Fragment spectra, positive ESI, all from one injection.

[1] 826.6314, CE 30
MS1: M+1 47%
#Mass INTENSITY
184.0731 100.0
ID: The ion is C47H89NO8P+. Class: Glycerophospholipids. Confidence 0.99. tR 15.4 min.
Peak assignments: 184.0731: C5H15NO4P+

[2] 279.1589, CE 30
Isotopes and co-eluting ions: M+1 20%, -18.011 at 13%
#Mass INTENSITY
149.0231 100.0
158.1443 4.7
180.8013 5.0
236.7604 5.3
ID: The ion is C16H23O4+. Class: Benzene and substituted derivatives. Confidence 0.98. tR 15.4 min.
Candidates for C16H22O4 [M+H]+, with the chance of each: Dibutyl phthalate, CCCCOC(=O)c1ccccc1C(=O)OCCCC (26%); Diisobutyl phthalate, CC(C)COC(=O)c1ccccc1C(=O)OCC(C)C (7%); Octyl hydrogen phthalate, CCCCCCCCOC(=O)c1ccccc1C(=O)O (5%); not listed (62%)
Peak assignments: 149.0231: C8H5O3+

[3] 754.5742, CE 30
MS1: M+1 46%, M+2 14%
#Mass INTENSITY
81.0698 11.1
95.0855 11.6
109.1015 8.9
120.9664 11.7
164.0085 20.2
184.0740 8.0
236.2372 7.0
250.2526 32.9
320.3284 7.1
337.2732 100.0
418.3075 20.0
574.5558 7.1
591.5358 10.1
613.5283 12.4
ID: The ion is C43H81NO7P+. Class: Glycerophospholipids. Confidence 0.99. tR 15.4 min.
Peak assignments: 591.5358: C41H69NO+•; 574.5558: C38H72NO2+; 418.3075: C22H45NO4P+; 337.2732: C21H37O3+; 250.2526: C17H32N+; 236.2372: C16H30N+; 109.1015: C8H13+; 95.0855: C7H11+; 81.0698: C6H9+

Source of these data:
Organism: Caenorhabditis elegans
Instrument: Thermo Orbitrap ID-X Tribrid
Material: whole worms (day 1 adults)
Medium: NGM plates with OP50, 51 mM NaCl
Genotype: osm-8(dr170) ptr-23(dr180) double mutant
Time: day 1 adult
Method: positive mode lipidomics, C18
This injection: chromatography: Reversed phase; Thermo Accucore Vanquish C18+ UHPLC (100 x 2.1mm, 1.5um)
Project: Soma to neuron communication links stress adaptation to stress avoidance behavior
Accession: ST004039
